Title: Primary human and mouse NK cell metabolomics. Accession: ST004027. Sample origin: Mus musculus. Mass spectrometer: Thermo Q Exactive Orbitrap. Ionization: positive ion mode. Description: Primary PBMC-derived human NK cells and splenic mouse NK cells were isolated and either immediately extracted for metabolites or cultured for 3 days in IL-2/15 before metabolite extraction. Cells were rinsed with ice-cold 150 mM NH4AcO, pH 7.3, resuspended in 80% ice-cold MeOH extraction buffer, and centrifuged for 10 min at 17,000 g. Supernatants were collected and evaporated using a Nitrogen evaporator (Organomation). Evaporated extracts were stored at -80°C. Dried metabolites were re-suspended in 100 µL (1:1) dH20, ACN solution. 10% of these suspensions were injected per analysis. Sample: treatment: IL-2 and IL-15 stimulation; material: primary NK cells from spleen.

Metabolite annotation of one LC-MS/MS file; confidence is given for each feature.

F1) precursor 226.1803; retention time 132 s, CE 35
Large, over 30%:
81.0706 [C6H9+ (C7H15NO2 lost)] 83.0862 [C6H11+ (C7H13NO2 lost)] 95.0862 [C7H11+ (C6H13NO2 lost)] 107.0861 [C8H11+ (C5H13NO2 lost)] 121.1016 [C9H13+ (C4H11NO2 lost)] 163.1484 [C12H19+ (CH5NO2 lost)] 180.1751 [C12H22N+ (CH2O2 lost)]
Medium, 5 to 30%:
93.0706 [C7H9+ (C6H15NO2 lost)] 97.1018 [C7H13+ (C6H11NO2 lost)] 226.1801 [C13H24NO2+ precursor]
Result: Level 3: related to the [M+H-H2O]+ ion of Brassylic acid, O=C(O)CCCCCCCCCCCC(=O)O, with +HN -O (-0.9840 Da). Ion formula C13H24NO2+. Probably O replaced by NH (such as acid to amide); the site is not known. Treat the relationship as a lead only.

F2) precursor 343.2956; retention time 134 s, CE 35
Large, over 30%:
240.2325 [C15H30NO+ (C4H9NO2 lost)]
Small, up to 5%:
58.0661 95.0863 183.1750
Result: The ion is C19H39N2O3+. Likely class: Carboxylic acids and derivatives.

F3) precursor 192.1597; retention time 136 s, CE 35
Large, over 30%:
98.0970 [C6H12N+ (C3H10O3 lost)] 156.1386 [C9H18NO+ (2 H2O lost)] 174.1492 [C9H20NO2+ (H2O lost)] 192.1598 [C9H22NO3+ precursor]
Medium, 5 to 30%:
114.0918 [C6H12NO+ (C3H10O2 lost)] 116.1074 [C6H14NO+ (C3H8O2 lost)]
Small, up to 5%:
59.0500 [C3H7O+ (C6H15NO2 lost)] 81.0706 [C6H9+ (C3H13NO3 lost)] 96.0814 [C6H10N+ (C3H12O3 lost)] 138.1279 [C9H16N+ (3 H2O lost)]
Result: Neutral formula C9H21NO3 ([M+H]+); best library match Triisopropanolamine, SMILES CC(O)CN(CC(C)O)CC(C)O.

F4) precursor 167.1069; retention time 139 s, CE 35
Large, over 30%:
107.0862 [C8H11+ (C2H4O2 lost)] 109.0653 [C7H9O+ (C3H6O lost)] 121.1017 [C9H13+ (CH2O2 lost)] 125.0971 [C8H13O+ (C2H2O lost)] 125.1072 167.1074 [C10H15O2+ precursor]
Medium, 5 to 30%:
81.0707 [C6H9+ (C4H6O2 lost)] 93.0708 [C7H9+ (C3H6O2 lost)] 123.0812 [C8H11O+ (C2H4O lost)] 131.0864 [C10H11+ (2 H2O lost)]
Result: Ion C10H15O2+, likely [M+H]+ of C10H14O2; structure open.

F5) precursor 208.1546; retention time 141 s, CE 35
Large, over 30%:
146.1178 [C7H16NO2+ (C2H6O2 lost)] 208.1547 [C9H22NO4+ precursor]
Medium, 5 to 30%:
59.0500 [C3H7O+ (C6H15NO3 lost)] 70.0659 [C4H8N+ (C5H14O4 lost)] 73.0656 [C4H9O+ (C5H13NO3 lost)] 74.0608 [C3H8NO+ (C6H14O3 lost)] 88.0764 [C4H10NO+ (C5H12O3 lost)] 96.0814 [C6H10N+ (C3H12O4 lost)] 132.1024 [C6H14NO2+ (C3H8O2 lost)] 150.1126 [C6H16NO3+ (C3H6O lost)]
Result: The ion is C9H22NO4+.
Candidates for C9H22NO4 [M]+, with the chance of each: tris(2-hydroxyethyl)-(2-hydroxypropyl)azanium, CC(O)C[N+](CCO)(CCO)CCO, p=19%; other, p=81%

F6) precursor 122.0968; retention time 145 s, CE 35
Large, over 30%:
122.0969 [C8H12N+ precursor]
Small, up to 5%:
79.0550 [C6H7+ (C2H5N lost)] 107.0733
Result: The ion is C8H12N+. This ion alone may not settle the call.

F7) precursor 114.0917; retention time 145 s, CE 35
Large, over 30%:
114.0919 [C6H12NO+ precursor]
Medium, 5 to 30%:
79.0550 [C6H7+ (H2O + NH3 lost)] 96.0814 [C6H10N+ (H2O lost)]
Small, up to 5%:
69.0706 [C5H9+ (CH3NO lost)] 70.0661 [C4H8N+ (C2H4O lost)] 72.0814 [C4H10N+ (C2H2O lost)] 86.0971 [C5H12N+ (CO lost)] 97.0651 [C6H9O+ (NH3 lost)] 100.8993
Result: The ion is C6H12NO+.

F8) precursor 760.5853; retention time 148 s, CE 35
Large, over 30%:
184.0737 [C5H15NO4P+]
Medium, 5 to 30%:
86.0971 [C5H12N+] 125.0003 [C2H6O4P+]
Small, up to 5%:
60.0817
Result: Ion C42H83NO8P+, likely [M+H]+ of C42H82NO8P; structure open.

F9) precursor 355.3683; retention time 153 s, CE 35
Large, over 30%:
69.0708 [C5H9+] 81.0708 [C6H9+] 83.0863 [C6H11+] 95.0864 [C7H11+] 97.1022 [C7H13+] 109.1021 [C8H13+] 111.1174 [C8H15+] 121.1021 [C9H13+] 135.1172 [C10H15+] 149.1338 [C11H17+]
Result: The ion is C22H47N2O+.

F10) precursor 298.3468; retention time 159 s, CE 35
Large, over 30%:
298.3475 [C20H44N+ precursor]
Small, up to 5%:
59.8981 158.1914 [C10H24N+ (C10H20 lost)] 186.2235 [C12H28N+ (C8H16 lost)] 226.0571
Result: The ion is C20H44N+.

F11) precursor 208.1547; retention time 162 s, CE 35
Large, over 30%:
146.1178 [C7H16NO2+ (C2H6O2 lost)] 208.1547 [C9H22NO4+ precursor]
Medium, 5 to 30%:
59.0500 [C3H7O+ (C6H15NO3 lost)] 70.0660 [C4H8N+ (C5H14O4 lost)] 73.0654 [C4H9O+ (C5H13NO3 lost)] 74.0608 [C3H8NO+ (C6H14O3 lost)] 88.0764 [C4H10NO+ (C5H12O3 lost)] 96.0812 [C6H10N+ (C3H12O4 lost)] 132.1021 [C6H14NO2+ (C3H8O2 lost)] 150.1127 [C6H16NO3+ (C3H6O lost)]
Result: The ion is C9H22NO4+.
Candidates for C9H22NO4 [M]+, with the chance of each: tris(2-hydroxyethyl)-(2-hydroxypropyl)azanium, CC(O)C[N+](CCO)(CCO)CCO, p=19%; other, p=81%

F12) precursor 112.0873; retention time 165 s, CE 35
Large, over 30%:
95.0610 [C5H7N2+ (NH3 lost)]
Result: Histamine, NCCc1c[nH]cn1 or a close isomer (C5H9N3, [M+H]+). Likely class: Organonitrogen compounds.
Candidates for C5H9N3 [M+H]+, with the chance of each: Histamine, NCCc1c[nH]cn1, p=48%; other, p=52%

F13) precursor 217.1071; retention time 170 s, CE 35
Large, over 30%:
111.0446 [C6H7O2+ (C4H10O3 lost)] 155.0706 [C8H11O3+ (C2H6O2 lost)] 173.0813 [C8H13O4+ (C2H4O lost)]
Medium, 5 to 30%:
81.0543 83.0500 [C5H7O+ (C5H10O4 lost)] 97.0653 [C6H9O+ (C4H8O4 lost)] 101.0606 [C5H9O2+ (C5H8O3 lost)] 129.0556 [C6H9O3+ (C4H8O2 lost)] 203.9786
Result: The ion is C10H17O5+.

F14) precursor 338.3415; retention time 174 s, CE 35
Large, over 30%:
57.0708 [C4H9+] 69.0706 [C5H9+] 71.0864 [C5H11+] 81.0706 [C6H9+] 83.0862 [C6H11+] 95.0861 [C7H11+] 97.1018 [C7H13+] 111.1177 [C8H15+] 121.1014 [C9H13+] 135.1168 [C10H15+]
Result: Lipid FA 22:1 amide (C22H43NO, [M+H]+), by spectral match. Double-bond position and branching are not determined.

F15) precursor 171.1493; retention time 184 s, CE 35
Large, over 30%:
72.0452 [C3H6NO+ (C6H13N lost)] 89.0716 [C3H9N2O+ (C6H10 lost)] 125.1077 [C7H13N2+ (C2H6O lost)] 171.1496 [C9H19N2O+ precursor]
Medium, 5 to 30%:
58.0660 [C3H8N+ (C6H11NO lost)] 83.0863 [C6H11+ (C3H8N2O lost)] 126.0916 [C7H12NO+ (C2H7N lost)] 143.1183 [C7H15N2O+ (C2H4 lost)] 154.1234 [C9H16NO+ (NH3 lost)]
Small, up to 5%:
114.0918 [C6H12NO+ (C3H7N lost)]
Result: Ion C9H19N2O+, likely [M+H]+ of C9H18N2O; structure open.

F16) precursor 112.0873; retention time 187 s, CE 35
Large, over 30%:
95.0610 [C5H7N2+ (NH3 lost)]
Small, up to 5%:
68.0505
Result: Histamine, NCCc1c[nH]cn1 or a close isomer (C5H9N3, [M+H]+).
Candidates for C5H9N3 [M+H]+, with the chance of each: Histamine, NCCc1c[nH]cn1, p=48%; other, p=52%

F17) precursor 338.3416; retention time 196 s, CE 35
Large, over 30%:
69.0706 [C5H9+] 71.0864 [C5H11+] 81.0708 [C6H9+] 83.0862 [C6H11+] 85.1020 [C6H13+] 95.0866 [C7H11+] 97.1017 [C7H13+] 109.1021 [C8H13+] 121.1022 [C9H13+] 135.1176 [C10H15+]
Result: Tentative composition C22H44NO+.

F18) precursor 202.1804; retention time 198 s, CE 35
Large, over 30%:
102.0920 [C5H12NO+ (C6H12O lost)] 202.1805 [C11H24NO2+ precursor]
Medium, 5 to 30%:
62.0610 [C2H8NO+ (C9H16O lost)] 123.1179 [C9H15+ (C2H9NO2 lost)]
Small, up to 5%:
62.0580 75.8794 112.8528 115.9039 171.8674
Result: Ion C11H24NO2+, likely [M+H]+ of C11H23NO2; structure open.
Candidates for C11H23NO2 [M+H]+, with the chance of each: 4-Hydroxy-1-(2-hydroxyethyl)-2,2,6,6-tetramethylpiperidine, CC1(C)CC(O)CC(C)(C)N1CCO, p=25%; 1-(2-hydroxyethyl)-2,2,5,5-tetramethylpiperidin-4-ol, CC1(C)CN(CCO)C(C)(C)CC1O, p=4%; 1-(2-hydroxyethyl)-2,2,6,6-tetramethylpiperidin-3-ol, CC1(C)CCC(O)C(C)(C)N1CCO, p=4%; 2,2-diethyl-1-hydroxy-6,6-dimethylpiperidin-4-ol, CCC1(CC)CC(O)CC(C)(C)N1O, p=4%; 1-(2-hydroxyethyl)-2,2,5,6-tetramethylpiperidin-4-ol, CC1C(O)CC(C)(C)N(CCO)C1C, p=4%; other, p=59%

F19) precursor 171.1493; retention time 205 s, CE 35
Large, over 30%:
58.0660 [C3H8N+ (C6H11NO lost)] 125.1078 [C7H13N2+ (C2H6O lost)] 171.1496 [C9H19N2O+ precursor]
Medium, 5 to 30%:
72.0452 [C3H6NO+ (C6H13N lost)] 89.0717 [C3H9N2O+ (C6H10 lost)] 96.0814 [C6H10N+ (C3H9NO lost)] 113.1079 [C6H13N2+ (C3H6O lost)] 114.0918 [C6H12NO+ (C3H7N lost)] 153.1389 [C9H17N2+ (H2O lost)] 154.1230 [C9H16NO+ (NH3 lost)]
Result: Ion C9H19N2O+, likely [M+H]+ of C9H18N2O; structure open.
Candidates for C9H18N2O [M+H]+, with the chance of each: 6-amino-N-cyclopropylhexanamide, NCCCCCC(=O)NC1CC1, p=13%; other, p=87%

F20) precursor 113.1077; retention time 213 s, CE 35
Large, over 30%:
70.0659 [C4H8N+ (C2H5N lost)] 95.0611 96.0815 [C6H10N+ (NH3 lost)] 113.1078 [C6H13N2+ precursor]
Medium, 5 to 30%:
58.0661 [C3H8N+ (C3H5N lost)] 96.0648
Result: Ion C6H13N2+, likely [M+H]+ of C6H12N2; structure open.

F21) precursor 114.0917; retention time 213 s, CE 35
Large, over 30%:
114.0919 [C6H12NO+ precursor]
Medium, 5 to 30%:
79.0549 [C6H7+ (H2O + NH3 lost)] 97.0655 [C6H9O+ (NH3 lost)]
Small, up to 5%:
69.0707 [C5H9+ (CH3NO lost)] 72.0817 [C4H10N+ (C2H2O lost)] 96.0814 [C6H10N+ (H2O lost)]
Result: The ion is C6H12NO+.

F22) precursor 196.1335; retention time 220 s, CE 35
Large, over 30%:
109.1018 [C8H13+ (C3H5NO2 lost)] 111.0809 [C7H11O+ (C4H7NO lost)] 123.0810 [C8H11O+ (C3H7NO lost)] 137.0963 [C9H13O+ (C2H5NO lost)] 196.1336 [C11H18NO2+ precursor]
Medium, 5 to 30%:
95.0863 [C7H11+ (C4H7NO2 lost)] 122.0973 [C8H12N+ (C3H6O2 lost)] 136.1127 [C9H14N+ (C2H4O2 lost)] 139.0760 [C8H11O2+ (C3H7N lost)] 178.1236 [C11H16NO+ (H2O lost)]
Result: The ion is C11H18NO2+.

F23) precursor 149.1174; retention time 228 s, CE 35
Large, over 30%:
73.0656 [C4H9O+ (C3H8O2 lost)]
Medium, 5 to 30%:
57.0647 59.0501 [C3H7O+ (C4H10O2 lost)] 65.0138 88.0761
Result: The ion is C7H17O3+.

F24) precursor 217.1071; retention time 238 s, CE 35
Large, over 30%:
101.0606 [C5H9O2+ (C5H8O3 lost)] 111.0447 [C6H7O2+ (C4H10O3 lost)] 155.0704 [C8H11O3+ (C2H6O2 lost)] 173.0823 [C8H13O4+ (C2H4O lost)]
Medium, 5 to 30%:
83.0500 [C5H7O+ (C5H10O4 lost)]
Result: The ion is C10H17O5+.

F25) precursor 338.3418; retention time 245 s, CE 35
Large, over 30%:
69.0708 [C5H9+] 81.0709 [C6H9+] 83.0864 [C6H11+] 95.0870 [C7H11+] 97.1018 [C7H13+] 107.0866 [C8H11+] 114.0922 [C6H12NO+] 221.9771 277.9940
Medium, 5 to 30%:
57.0704 [C4H9+]
Result: Ion C22H44NO+, likely [M+H]+ of C22H43NO; structure open.

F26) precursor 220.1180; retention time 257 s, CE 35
Large, over 30%:
90.0555 [C3H8NO2+ (C6H10O3 lost)] 202.1089 [C9H16NO4+ (H2O lost)]
Medium, 5 to 30%:
72.0454 [C3H6NO+ (C6H12O4 lost)] 85.0658 [C5H9O+ (C4H9NO4 lost)] 85.0949 98.0248 [C4H4NO2+ (C5H14O3 lost)] 116.0347 [C4H6NO3+ from *C(=O)NCCC(=O)O] 124.0765 [C7H10NO+ (C2H8O4 lost)] 142.0866 [C7H12NO2+ (C2H6O3 lost)] 184.0973 [C9H14NO3+ (2 H2O lost)]
Result: Neutral formula C9H17NO5 ([M+H]+); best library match pantothenic acid, SMILES CC(C)(CO)C(O)C(=O)NCCC(=O)O.

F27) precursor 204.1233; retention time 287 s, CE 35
Large, over 30%:
85.0291 [C4H5O2+ (C5H13NO2 lost)]
Medium, 5 to 30%:
60.0817 [C3H10N+ (C6H8O4 lost)] 145.0505 [C6H9O4+ (C3H9N lost)] 204.1229 [C9H18NO4+ precursor]
Small, up to 5%:
144.1027
Result: The ion is C9H18NO4+.

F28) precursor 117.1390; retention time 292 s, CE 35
Large, over 30%:
72.0816 [C4H10N+ (C2H7N lost)]
Medium, 5 to 30%:
87.0560
Small, up to 5%:
70.0660 72.0453 99.0563
Result: Ion C6H17N2+, likely [M+H]+ of C6H16N2; structure open.
Candidates for C6H16N2 [M+H]+, with the chance of each: Tetramethylethylenediamine, CN(C)CCN(C)C, p=37%; N,N'-Diethylethylenediamine, CCNCCNCC, p=6%; 4-(ethylamino)-n-butylamine, CCNCCCCN, p=4%; other, p=53%

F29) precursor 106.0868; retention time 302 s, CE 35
Large, over 30%:
58.0660 [C3H8N+ (CH4O2 lost)] 106.0869 [C4H12NO2+ precursor]
Medium, 5 to 30%:
88.0764 [C4H10NO+ (H2O lost)] 89.0844
Small, up to 5%:
73.0538
Result: Ion C4H12NO2+, likely [M+H]+ of C4H11NO2; structure open.
Candidates for C4H11NO2 [M+H]+, with the chance of each: 2-hydroxy-N,N-dimethylethanamine oxide, C[N+](C)([O-])CCO, p=49%; other, p=51%

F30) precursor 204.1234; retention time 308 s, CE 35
Large, over 30%:
85.0291 [C4H5O2+ (C5H13NO2 lost)]
Medium, 5 to 30%:
60.0817 [C3H10N+ (C6H8O4 lost)] 145.0498 [C6H9O4+ (C3H9N lost)] 204.1237 [C9H18NO4+ precursor]
Small, up to 5%:
144.1024
Result: The ion is C9H18NO4+.
